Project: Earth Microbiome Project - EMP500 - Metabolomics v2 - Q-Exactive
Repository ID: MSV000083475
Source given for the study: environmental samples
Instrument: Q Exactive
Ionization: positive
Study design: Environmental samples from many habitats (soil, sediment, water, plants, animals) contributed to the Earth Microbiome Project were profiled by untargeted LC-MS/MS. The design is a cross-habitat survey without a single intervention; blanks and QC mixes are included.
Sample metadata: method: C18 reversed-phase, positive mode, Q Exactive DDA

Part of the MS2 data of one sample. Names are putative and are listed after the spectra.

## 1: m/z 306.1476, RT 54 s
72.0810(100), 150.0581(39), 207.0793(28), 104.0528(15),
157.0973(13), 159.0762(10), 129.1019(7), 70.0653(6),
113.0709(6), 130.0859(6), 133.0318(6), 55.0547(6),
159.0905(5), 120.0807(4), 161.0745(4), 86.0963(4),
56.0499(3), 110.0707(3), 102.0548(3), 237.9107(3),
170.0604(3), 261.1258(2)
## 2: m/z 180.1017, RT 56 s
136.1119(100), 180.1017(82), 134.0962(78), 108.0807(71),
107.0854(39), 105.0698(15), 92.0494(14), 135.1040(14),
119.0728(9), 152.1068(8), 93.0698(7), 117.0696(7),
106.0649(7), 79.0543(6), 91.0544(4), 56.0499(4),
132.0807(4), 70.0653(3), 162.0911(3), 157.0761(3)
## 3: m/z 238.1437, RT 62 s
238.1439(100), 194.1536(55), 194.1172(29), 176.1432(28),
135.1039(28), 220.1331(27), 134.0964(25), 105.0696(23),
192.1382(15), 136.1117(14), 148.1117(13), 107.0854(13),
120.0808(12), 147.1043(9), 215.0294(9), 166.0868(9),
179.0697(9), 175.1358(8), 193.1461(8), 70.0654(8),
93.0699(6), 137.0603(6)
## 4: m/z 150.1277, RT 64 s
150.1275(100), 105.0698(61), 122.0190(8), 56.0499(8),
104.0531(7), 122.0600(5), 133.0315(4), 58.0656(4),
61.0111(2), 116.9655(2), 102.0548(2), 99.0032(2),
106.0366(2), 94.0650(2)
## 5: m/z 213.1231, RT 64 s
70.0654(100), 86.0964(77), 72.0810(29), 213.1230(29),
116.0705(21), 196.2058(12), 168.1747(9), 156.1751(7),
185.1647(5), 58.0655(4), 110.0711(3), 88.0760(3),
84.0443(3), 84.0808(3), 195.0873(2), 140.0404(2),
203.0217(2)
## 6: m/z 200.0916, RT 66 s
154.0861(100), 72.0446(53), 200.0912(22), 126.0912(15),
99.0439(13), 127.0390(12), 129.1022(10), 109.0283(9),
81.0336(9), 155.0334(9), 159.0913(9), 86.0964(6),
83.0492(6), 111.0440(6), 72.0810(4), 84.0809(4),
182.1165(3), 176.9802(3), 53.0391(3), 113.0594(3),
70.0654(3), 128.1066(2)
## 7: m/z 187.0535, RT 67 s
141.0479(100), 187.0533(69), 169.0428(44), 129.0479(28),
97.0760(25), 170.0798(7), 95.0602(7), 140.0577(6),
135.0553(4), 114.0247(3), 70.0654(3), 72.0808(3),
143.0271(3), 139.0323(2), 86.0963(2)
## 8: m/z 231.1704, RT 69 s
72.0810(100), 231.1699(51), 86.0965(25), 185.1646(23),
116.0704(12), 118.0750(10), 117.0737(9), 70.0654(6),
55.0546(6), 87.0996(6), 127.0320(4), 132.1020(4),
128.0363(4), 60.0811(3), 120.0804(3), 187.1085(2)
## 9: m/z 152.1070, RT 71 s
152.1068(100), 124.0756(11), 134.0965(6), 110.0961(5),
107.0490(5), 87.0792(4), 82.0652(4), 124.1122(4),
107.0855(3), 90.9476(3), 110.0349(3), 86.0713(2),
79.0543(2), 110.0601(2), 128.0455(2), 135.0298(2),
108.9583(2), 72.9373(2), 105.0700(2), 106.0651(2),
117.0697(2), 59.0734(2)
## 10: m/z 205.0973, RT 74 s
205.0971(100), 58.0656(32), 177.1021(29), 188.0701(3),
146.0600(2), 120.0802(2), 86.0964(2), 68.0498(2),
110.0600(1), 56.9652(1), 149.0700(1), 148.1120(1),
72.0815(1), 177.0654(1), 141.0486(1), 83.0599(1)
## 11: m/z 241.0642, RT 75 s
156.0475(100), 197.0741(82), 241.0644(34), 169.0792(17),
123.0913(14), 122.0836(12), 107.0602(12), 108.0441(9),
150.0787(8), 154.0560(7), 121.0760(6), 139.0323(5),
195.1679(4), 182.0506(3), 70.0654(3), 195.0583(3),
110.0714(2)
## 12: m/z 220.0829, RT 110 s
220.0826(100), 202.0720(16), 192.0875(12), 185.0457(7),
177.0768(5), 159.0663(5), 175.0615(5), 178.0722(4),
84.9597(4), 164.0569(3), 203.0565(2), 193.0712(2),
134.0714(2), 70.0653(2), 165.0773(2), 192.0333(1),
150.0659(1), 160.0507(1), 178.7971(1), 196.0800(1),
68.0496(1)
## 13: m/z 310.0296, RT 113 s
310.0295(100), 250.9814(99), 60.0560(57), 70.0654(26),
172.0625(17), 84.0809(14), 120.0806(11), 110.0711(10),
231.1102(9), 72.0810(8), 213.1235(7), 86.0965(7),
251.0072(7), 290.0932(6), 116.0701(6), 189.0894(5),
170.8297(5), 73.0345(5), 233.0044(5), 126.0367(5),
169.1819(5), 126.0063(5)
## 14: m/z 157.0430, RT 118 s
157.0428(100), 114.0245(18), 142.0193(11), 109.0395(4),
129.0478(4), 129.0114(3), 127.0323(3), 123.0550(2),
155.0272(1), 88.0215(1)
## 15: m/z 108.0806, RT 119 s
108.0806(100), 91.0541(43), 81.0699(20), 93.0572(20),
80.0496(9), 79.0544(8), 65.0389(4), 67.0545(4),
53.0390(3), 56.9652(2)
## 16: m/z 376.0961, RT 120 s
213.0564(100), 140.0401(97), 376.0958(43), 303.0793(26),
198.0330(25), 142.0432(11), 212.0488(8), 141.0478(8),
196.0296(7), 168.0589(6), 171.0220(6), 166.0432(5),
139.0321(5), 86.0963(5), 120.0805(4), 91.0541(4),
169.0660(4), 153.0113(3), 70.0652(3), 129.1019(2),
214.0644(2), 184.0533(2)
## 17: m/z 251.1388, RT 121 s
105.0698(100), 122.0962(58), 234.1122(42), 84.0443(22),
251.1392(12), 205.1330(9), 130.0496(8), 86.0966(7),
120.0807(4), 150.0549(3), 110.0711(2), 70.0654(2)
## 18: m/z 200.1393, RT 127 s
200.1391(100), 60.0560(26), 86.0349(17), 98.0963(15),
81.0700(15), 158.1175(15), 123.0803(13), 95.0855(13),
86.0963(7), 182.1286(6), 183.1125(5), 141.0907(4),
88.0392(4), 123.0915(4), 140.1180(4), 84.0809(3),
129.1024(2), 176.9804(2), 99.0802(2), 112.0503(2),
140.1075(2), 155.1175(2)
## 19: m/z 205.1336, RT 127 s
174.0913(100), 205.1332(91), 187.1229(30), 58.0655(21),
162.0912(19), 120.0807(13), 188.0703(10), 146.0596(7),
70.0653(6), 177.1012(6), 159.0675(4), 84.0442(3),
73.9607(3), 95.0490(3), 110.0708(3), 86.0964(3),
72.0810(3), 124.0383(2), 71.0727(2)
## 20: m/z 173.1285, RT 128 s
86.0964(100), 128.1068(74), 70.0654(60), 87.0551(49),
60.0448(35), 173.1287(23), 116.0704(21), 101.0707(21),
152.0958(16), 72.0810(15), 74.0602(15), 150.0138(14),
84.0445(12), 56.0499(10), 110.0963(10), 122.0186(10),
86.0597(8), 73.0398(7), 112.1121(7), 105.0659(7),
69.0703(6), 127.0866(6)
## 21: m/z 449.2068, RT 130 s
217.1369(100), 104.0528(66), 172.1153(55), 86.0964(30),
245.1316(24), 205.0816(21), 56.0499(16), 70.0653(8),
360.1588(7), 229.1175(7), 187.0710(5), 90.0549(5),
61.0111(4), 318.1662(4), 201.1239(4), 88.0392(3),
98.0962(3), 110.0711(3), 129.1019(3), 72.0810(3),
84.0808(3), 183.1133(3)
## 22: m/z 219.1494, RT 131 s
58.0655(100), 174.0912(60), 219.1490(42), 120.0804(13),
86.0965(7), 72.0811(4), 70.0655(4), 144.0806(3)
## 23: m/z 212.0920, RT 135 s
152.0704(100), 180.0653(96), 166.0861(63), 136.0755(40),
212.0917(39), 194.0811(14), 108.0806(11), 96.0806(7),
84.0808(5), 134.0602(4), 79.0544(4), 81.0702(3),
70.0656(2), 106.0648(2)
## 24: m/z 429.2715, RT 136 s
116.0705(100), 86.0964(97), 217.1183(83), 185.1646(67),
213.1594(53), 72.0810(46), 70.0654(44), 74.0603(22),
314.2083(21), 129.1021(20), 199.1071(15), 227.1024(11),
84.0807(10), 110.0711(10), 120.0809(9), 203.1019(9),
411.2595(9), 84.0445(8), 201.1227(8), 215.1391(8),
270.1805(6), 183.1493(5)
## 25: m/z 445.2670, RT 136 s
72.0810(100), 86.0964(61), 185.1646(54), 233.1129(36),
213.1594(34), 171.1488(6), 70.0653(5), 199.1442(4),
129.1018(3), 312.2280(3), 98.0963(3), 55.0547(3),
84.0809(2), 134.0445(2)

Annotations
1 (306.1476): Ion C12H24N3O4S+, likely [M+H]+ of C12H23N3O4S; structure open. Class: Carboxylic acids and derivatives.
Chance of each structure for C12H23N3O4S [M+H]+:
Val-Gly-Met, CSCCC(NC(=O)CNC(=O)C(N)C(C)C)C(=O)O, p=0.23
Gly-Val-Met, CSCCC(NC(=O)C(NC(=O)CN)C(C)C)C(=O)O, p=0.10
none of these, p=0.67
Annotated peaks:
207.0793 = C7H15N2O3S+ (loss of C5H9NO)
161.0745 = C6H13N2OS+
159.0762 = C6H11N2O3+
157.0973 = C7H13N2O2+
150.0581 = C5H12NO2S+
133.0318 = C5H9O2S+
130.0859 = C6H12NO2+
129.1019 = C6H13N2O+
120.0807 = C8H10N+
113.0709 = C5H9N2O+
104.0528 = C4H10NS+
72.0810 = C4H10N+
70.0653 = C4H8N+
55.0547 = C4H7+
2 (180.1017): Ion formula C10H14NO2+; adduct and structure open. May be an in-source fragment. Estimated probability 1.00.
Annotated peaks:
180.1017 = C10H14NO2+ (precursor)
152.1068 = C9H14NO+ (loss of CO)
136.1119 = C9H14N+ (loss of CO2)
135.1040 = C9H13N+•
134.0962 = C9H12N+ (loss of CH2O2)
117.0696 = C9H9+ (loss of CH5NO2)
108.0807 = C7H10N+ (loss of C3H4O2)
107.0854 = C8H11+ (loss of C2H3NO2)
106.0649 = C7H8N+ (loss of C3H6O2)
105.0698 = C8H9+ (loss of C2H5NO2)
93.0698 = C7H9+ (loss of C3H5NO2)
92.0494 = C6H6N+ (loss of C4H8O2)
91.0544 = C7H7+ (loss of C3H7NO2)
79.0543 = C6H7+
56.0499 = C3H6N+
3 (238.1437): Ion C13H20NO3+, likely [M+H]+ of C13H19NO3; structure open. Estimated probability 0.81.
Annotated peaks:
238.1439 = C13H20NO3+ (precursor)
220.1331 = C13H18NO2+ (loss of H2O)
194.1536 = C12H20NO+ (loss of CO2)
194.1172 = C11H16NO2+ (loss of C2H4O)
193.1461 = C12H19NO+•
192.1382 = C12H18NO+ (loss of CH2O2)
179.0697 = C10H11O3+ (loss of C3H9N)
176.1432 = C12H18N+ (loss of CH2O3)
175.1358 = C12H17N+•
166.0868 = C9H12NO2+ (loss of C4H8O)
148.1117 = C10H14N+ (loss of C3H6O3)
147.1043 = C10H13N+•
137.0603 = C8H9O2+
136.1117 = C9H14N+
135.1039 = C9H13N+•
134.0964 = C9H12N+
120.0808 = C8H10N+
107.0854 = C8H11+
105.0696 = C8H9+
93.0699 = C7H9+
70.0654 = C4H8N+
4 (150.1277): Ion formula C10H16N+; adduct and structure open. Another ion of the same compound would help confirm this.
Annotated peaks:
150.1275 = C10H16N+ (precursor)
105.0698 = C8H9+ (loss of C2H7N)
58.0656 = C3H8N+ (loss of C7H8)
56.0499 = C3H6N+ (loss of C7H10)
5 (213.1231): Ion C10H17N2O3+, likely [M+H]+ of C10H16N2O3; structure open. Class: Carboxylic acids and derivatives.
Chance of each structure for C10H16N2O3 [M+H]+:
Pro-Pro, O=C(O)C1CCCN1C(=O)C1CCCN1, p=0.48
none of these, p=0.52
Annotated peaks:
213.1230 = C10H17N2O3+ (precursor)
116.0705 = C5H10NO2+ (loss of C5H7NO)
86.0964 = C5H12N+
72.0810 = C4H10N+
70.0654 = C4H8N+
58.0655 = C3H8N+
6 (200.0916): Ion formula C9H14NO4+; adduct and structure open. Estimated probability 0.99.
Annotated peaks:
200.0912 = C9H14NO4+ (precursor)
155.0334 = C7H7O4+ (loss of C2H7N)
154.0861 = C8H12NO2+ (loss of CH2O2)
127.0390 = C6H7O3+ (loss of C3H7NO)
126.0912 = C7H12NO+ (loss of C2H2O3)
111.0440 = C6H7O2+ (loss of C3H7NO2)
109.0283 = C6H5O2+ (loss of C3H9NO2)
99.0439 = C5H7O2+
86.0964 = C5H12N+
83.0492 = C5H7O+
81.0336 = C5H5O+
72.0810 = C4H10N+
72.0446 = C3H6NO+
7 (187.0535): Ion C7H11N2O2S+, likely [M+H]+ of C7H10N2O2S; structure open. Estimated probability 0.96.
Annotated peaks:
187.0533 = C7H11N2O2S+ (precursor)
169.0428 = C7H9N2OS+ (loss of H2O)
141.0479 = C6H9N2S+ (loss of CH2O2)
129.0479 = C5H9N2S+ (loss of C2H2O2)
97.0760 = C5H9N2+ (loss of C2H2O2S)
95.0602 = C5H7N2+ (loss of C2H4O2S)
8 (231.1704): Ion C11H23N2O3+, likely [M+H]+ of C11H22N2O3; structure open. Class: Carboxylic acids and derivatives.
Annotated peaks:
231.1699 = C11H23N2O3+ (precursor)
185.1646 = C10H21N2O+ (loss of CH2O2)
116.0704 = C5H10NO2+
86.0965 = C5H12N+
72.0810 = C4H10N+
70.0654 = C4H8N+
55.0546 = C4H7+
9 (152.1070): Ion formula C9H14NO+; adduct and structure open.
Chance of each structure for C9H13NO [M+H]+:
Mearsine, CC1=NC2CC(=O)C1C(C)C2, p=0.05
2,3,5,6,7,8-hexahydro-1H-quinolin-4-one, O=C1CCNC2=C1CCCC2, p=0.04
2,3,4,6,7,8-hexahydro-1H-quinolin-5-one, O=C1CCCC2=C1CCCN2, p=0.03
none of these, p=0.88
Annotated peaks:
152.1068 = C9H14NO+ (precursor)
134.0965 = C9H12N+ (loss of H2O)
124.1122 = C8H14N+ (loss of CO)
124.0756 = C7H10NO+ (loss of C2H4)
117.0697 = C9H9+ (loss of H2O + NH3)
110.0961 = C7H12N+ (loss of C2H2O)
110.0601 = C6H8NO+ (loss of C3H6)
107.0855 = C8H11+ (loss of CH3NO)
107.0490 = C7H7O+ (loss of C2H7N)
106.0651 = C7H8N+ (loss of C2H6O)
105.0700 = C8H9+ (loss of CH5NO)
82.0652 = C5H8N+ (loss of C4H6O)
79.0543 = C6H7+ (loss of C3H7NO)
10 (205.0973): Ion C11H13N2O2+, likely [M+H]+ of C11H12N2O2; structure open.
Chance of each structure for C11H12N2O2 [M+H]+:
3,4-dimethyl-1,3-dihydro-1,4-benzodiazepine-2,5-dione, CC1C(=O)Nc2ccccc2C(=O)N1C, p=0.26
4-hydroxyantipyrine, Cc1cc(=O)n(-c2ccc(O)cc2)n1C, p=0.05
none of these, p=0.69
Annotated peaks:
205.0971 = C11H13N2O2+ (precursor)
188.0701 = C11H10NO2+ (loss of NH3)
177.1021 = C10H13N2O+ (loss of CO)
149.0700 = C8H9N2O+ (loss of C3H4O)
146.0600 = C9H8NO+ (loss of C2H5NO)
120.0802 = C8H10N+ (loss of C3H3NO2)
110.0600 = C6H8NO+ (loss of C5H5NO)
68.0498 = C4H6N+
58.0656 = C3H8N+
11 (241.0642): Best ion formula, uncertain: C10H13N2O3S+. Estimated probability 0.55.
Chance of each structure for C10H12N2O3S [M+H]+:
CCC1=CN2CC(C(=O)O)=S(=O)=C2N=C1C, p=0.05
CCCC1=CN2CC(C(=O)O)=S(=O)=C2N=C1, p=0.04
Bentazone, CC(C)N1C(=O)c2ccccc2NS1(=O)=O, p=0.04
CC(C)C1=CN2CC(C(=O)O)=S(=O)=C2N=C1, p=0.04
CC1(C(=O)O)CSC(=C2N=CC=CC2O)N1 (in silico), p=0.03
none of these, p=0.80
Annotated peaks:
241.0644 = C10H13N2O3S+ (precursor)
197.0741 = C9H13N2OS+ (loss of CO2)
169.0792 = C8H13N2S+ (loss of C2O3)
156.0475 = C7H10NOS+ (loss of C3H3NO2)
139.0323 = C6H7N2S+
123.0913 = C7H11N2+
122.0836 = C7H10N2+•
121.0760 = C7H9N2+
108.0441 = C6H6NO+
107.0602 = C6H7N2+
12 (220.0829): C9H9N5O2, [M+H]+, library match (level 2). SMILES Nc1nc(=O)c2nc(C(=O)CC)cnc2[nH]1.
Annotated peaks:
220.0826 = C9H10N5O2+ (precursor)
203.0565 = C9H7N4O2+ (loss of NH3)
202.0720 = C9H8N5O+ (loss of H2O)
193.0712 = C8H9N4O2+ (loss of HCN)
192.0875 = C8H10N5O+ (loss of CO)
185.0457 = C9H5N4O+ (loss of H2O + NH3)
178.0722 = C7H8N5O+ (loss of C2H2O)
177.0768 = C8H9N4O+ (loss of HNCO)
175.0615 = C8H7N4O+ (loss of CH3NO)
165.0773 = C7H9N4O+ (loss of C2HNO)
164.0569 = C6H6N5O+ (loss of C3H4O)
160.0507 = C8H6N3O+ (loss of CH4N2O)
159.0663 = C8H7N4+ (loss of CH3NO2)
150.0659 = C7H8N3O+ (loss of C2H2N2O)
134.0714 = C7H8N3+ (loss of C2H2N2O2)
68.0496 = C4H6N+
13 (310.0296): Ion C11H13BrN5O+, likely [M+H]+ of C11H12BrN5O; structure open. Estimated probability 0.96.
Chance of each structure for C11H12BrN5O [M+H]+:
Monobromoisophakellin, NC1=NC23CCCN2C(=O)c2[nH]cc(Br)c2C3N1, p=0.09
monobromophakellin, NC1=NC23CCCN2C(=O)c2cc(Br)cn2C3N1, p=0.05
NC1=NC2n3c(Br)ccc3C(=O)N3CCCC23N1, p=0.05
none of these, p=0.81
Annotated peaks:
310.0295 = C11H13BrN5O+ (precursor)
250.9814 = C10H8BrN2O+ (loss of CH5N3)
120.0806 = C8H10N+
110.0711 = C5H8N3+
84.0809 = C5H10N+
72.0810 = C4H10N+
70.0654 = C4H8N+
14 (157.0430): Best ion formula, uncertain: C6H9N2OS+. Estimated probability 0.70.
Chance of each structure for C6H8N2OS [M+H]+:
2-methoxy-3-methylsulfanylpyrazine, COc1nccnc1SC, p=0.06
5-methyl-2-methylsulfanyl-1H-imidazole-4-carbaldehyde, CSc1nc(C=O)c(C)[nH]1, p=0.04
3-methyl-2-methylsulfanylimidazole-4-carbaldehyde, CSc1ncc(C=O)n1C, p=0.03
none of these, p=0.87
Annotated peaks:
157.0428 = C6H9N2OS+ (precursor)
142.0193 = C5H6N2OS+•
129.0478 = C5H9N2S+ (loss of CO)
129.0114 = C4H5N2OS+ (loss of C2H4)
127.0323 = C5H7N2S+ (loss of CH2O)
123.0550 = C6H7N2O+ (loss of H2S)
109.0395 = C5H5N2O+ (loss of CH4S)
15 (108.0806): Ion C7H10N+, likely [M+H]+ of C7H9N; structure open. Estimated probability 0.83.
Annotated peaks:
108.0806 = C7H10N+ (precursor)
93.0572 = C6H7N+•
91.0541 = C7H7+ (loss of NH3)
81.0699 = C6H9+ (loss of HCN)
80.0496 = C5H6N+ (loss of C2H4)
79.0544 = C6H7+ (loss of CH3N)
67.0545 = C5H7+ (loss of C2H3N)
65.0389 = C5H5+ (loss of C2H5N)
53.0390 = C4H5+ (loss of C3H5N)
16 (376.0961): Ion C17H18N3O5S+; neutral C17H17N3O5S, RDBE 11; structure open.
Annotated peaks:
376.0958 = C17H18N3O5S+ (precursor)
303.0793 = C15H15N2O3S+ (loss of C2H3NO2)
168.0589 = C7H10N3S+
166.0432 = C7H8N3S+
141.0478 = C6H9N2S+
140.0401 = C6H8N2S+•
139.0321 = C6H7N2S+
120.0805 = C8H10N+
86.0963 = C5H12N+
17 (251.1388): Ion C13H19N2O3+, likely [M+H]+ of C13H18N2O3; structure open. Class: Carboxylic acids and derivatives. Estimated probability 0.99.
Chance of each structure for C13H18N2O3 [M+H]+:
2-amino-5-oxo-5-(2-phenylethylamino)pentanoic acid, NC(CCC(=O)NCCc1ccccc1)C(=O)O (in silico), p=0.23
none of these, p=0.77
Annotated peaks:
251.1392 = C13H19N2O3+ (precursor)
234.1122 = C13H16NO3+ (loss of NH3)
205.1330 = C12H17N2O+ (loss of CH2O2)
130.0496 = C5H8NO3+
122.0962 = C8H12N+
105.0698 = C8H9+
86.0966 = C5H12N+
84.0443 = C4H6NO+
18 (200.1393): Ion C9H18N3O2+, likely [M+H]+ of C9H17N3O2; structure open.
Annotated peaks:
200.1391 = C9H18N3O2+ (precursor)
183.1125 = C9H15N2O2+ (loss of NH3)
182.1286 = C9H16N3O+ (loss of H2O)
158.1175 = C8H16NO2+ (loss of CH2N2)
155.1175 = C8H15N2O+ (loss of CH3NO)
141.0907 = C8H13O2+ (loss of CH5N3)
140.1180 = C7H14N3+ (loss of C2H4O2)
140.1075 = C8H14NO+ (loss of CH4N2O)
129.1024 = C6H13N2O+ (loss of C3H5NO)
123.0915 = C7H11N2+ (loss of C2H7NO2)
123.0803 = C8H11O+ (loss of CH7N3O)
112.0503 = C4H6N3O+ (loss of C5H12O)
99.0802 = C6H11O+
98.0963 = C6H12N+
95.0855 = C7H11+
86.0963 = C5H12N+
84.0809 = C5H10N+
81.0700 = C6H9+
19 (205.1336): Ion C12H17N2O+, likely [M+H]+ of C12H16N2O; structure open. Class: Indoles and derivatives. Estimated probability 0.99.
Chance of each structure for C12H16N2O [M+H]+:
5-MeO-NMT, CNCCc1c[nH]c2ccc(OC)cc12, p=0.44
none of these, p=0.56
Annotated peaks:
205.1332 = C12H17N2O+ (precursor)
187.1229 = C12H15N2+ (loss of H2O)
177.1012 = C10H13N2O+ (loss of C2H4)
174.0913 = C11H12NO+ (loss of CH5N)
162.0912 = C10H12NO+ (loss of C2H5N)
146.0596 = C9H8NO+ (loss of C3H9N)
120.0807 = C8H10N+ (loss of C4H7NO)
70.0653 = C4H8N+
58.0655 = C3H8N+
20 (173.1285): Ion formula C8H17N2O2+; adduct and structure open. Class: Carboxylic acids and derivatives. Estimated probability 1.00.
Annotated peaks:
173.1287 = C8H17N2O2+ (precursor)
128.1068 = C7H14NO+ (loss of CH3NO)
127.0866 = C6H11N2O+ (loss of C2H6O)
116.0704 = C5H10NO2+ (loss of C3H7N)
112.1121 = C7H14N+ (loss of CH3NO2)
110.0963 = C7H12N+ (loss of CH5NO2)
105.0659 = C3H9N2O2+ (loss of C5H8)
101.0707 = C4H9N2O+ (loss of C4H8O)
87.0551 = C3H7N2O+ (loss of C5H10O)
86.0964 = C5H12N+ (loss of C3H5NO2)
86.0597 = C4H8NO+ (loss of C4H9NO)
84.0445 = C4H6NO+ (loss of C4H11NO)
74.0602 = C3H8NO+ (loss of C5H9NO)
73.0398 = C2H5N2O+
72.0810 = C4H10N+
70.0654 = C4H8N+
69.0703 = C5H9+
60.0448 = C2H6NO+
56.0499 = C3H6N+
21 (449.2068): Ion C18H33N4O7S+, likely [M+H]+ of C18H32N4O7S; structure open. Class: Polypeptides. Estimated probability 0.99.
Chance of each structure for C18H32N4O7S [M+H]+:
CSCCC(N)C(=O)NC(CC(C)C)C(=O)NC(CC(=O)O)C(=O)NC(C)C(=O)O (in silico), p=0.11
none of these, p=0.89
Annotated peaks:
360.1588 = C15H26N3O5S+ (loss of C3H7NO2)
245.1316 = C11H21N2O2S+
229.1175 = C10H17N2O4+
217.1369 = C10H21N2OS+
205.0816 = C7H13N2O5+
187.0710 = C7H11N2O4+
172.1153 = C9H18NS+
104.0528 = C4H10NS+
90.0549 = C3H8NO2+
86.0964 = C5H12N+
70.0653 = C4H8N+
61.0111 = C2H5S+
56.0499 = C3H6N+
22 (219.1494): Ion C13H19N2O+, likely [M+H]+ of C13H18N2O; structure open.
Chance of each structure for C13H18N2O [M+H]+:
5-MeO-DMT, COc1ccc2[nH]cc(CCN(C)C)c2c1, p=0.26
none of these, p=0.74
Annotated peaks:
219.1490 = C13H19N2O+ (precursor)
174.0912 = C11H12NO+ (loss of C2H7N)
120.0804 = C8H10N+ (loss of C5H9NO)
86.0965 = C5H12N+
72.0811 = C4H10N+
58.0655 = C3H8N+
23 (212.0920): Ion C10H14NO4+, likely [M+H]+ of C10H13NO4; structure open. Estimated probability 0.98.
Chance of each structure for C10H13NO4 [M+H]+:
COC(=O)Cc1c(C(=O)O)c(C)cn1C, p=0.09
COC(=O)c1c(C)cn(C)c1CC(=O)O (in silico), p=0.07
none of these, p=0.84
Annotated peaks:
212.0917 = C10H14NO4+ (precursor)
194.0811 = C10H12NO3+ (loss of H2O)
180.0653 = C9H10NO3+ (loss of CH4O)
166.0861 = C9H12NO2+ (loss of CH2O2)
152.0704 = C8H10NO2+ (loss of C2H4O2)
136.0755 = C8H10NO+ (loss of C2H4O3)
108.0806 = C7H10N+
96.0806 = C6H10N+
84.0808 = C5H10N+
24 (429.2715): Ion C20H37N4O6+, likely [M+H]+ of C20H36N4O6; structure open. Estimated probability 0.99.
Annotated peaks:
411.2595 = C20H35N4O5+ (loss of H2O)
270.1805 = C13H24N3O3+
227.1024 = C10H15N2O4+
217.1183 = C9H17N2O4+
215.1391 = C10H19N2O3+
213.1594 = C11H21N2O2+
203.1019 = C8H15N2O4+
201.1227 = C9H17N2O3+
199.1071 = C9H15N2O3+
185.1646 = C10H21N2O+
183.1493 = C10H19N2O+
129.1021 = C6H13N2O+
120.0809 = C8H10N+
116.0705 = C5H10NO2+
110.0711 = C5H8N3+
86.0964 = C5H12N+
84.0807 = C5H10N+
84.0445 = C4H6NO+
74.0603 = C3H8NO+
72.0810 = C4H10N+
70.0654 = C4H8N+
25 (445.2670): Ion C20H37N4O7+, likely [M+H]+ of C20H36N4O7; structure open.
Chance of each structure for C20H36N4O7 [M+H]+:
CC(C)CC(N)C(=O)NC(C(=O)NC(C(=O)NC(CC(=O)O)C(=O)O)C(C)C)C(C)C (in silico), p=0.09
CC(C)CC(NC(=O)C(N)C(C)C)C(=O)NC(C(=O)NC(CC(=O)O)C(=O)O)C(C)C (in silico), p=0.04
none of these, p=0.87
Annotated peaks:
233.1129 = C9H17N2O5+
213.1594 = C11H21N2O2+
199.1442 = C10H19N2O2+
185.1646 = C10H21N2O+
171.1488 = C9H19N2O+
86.0964 = C5H12N+
72.0810 = C4H10N+
70.0653 = C4H8N+
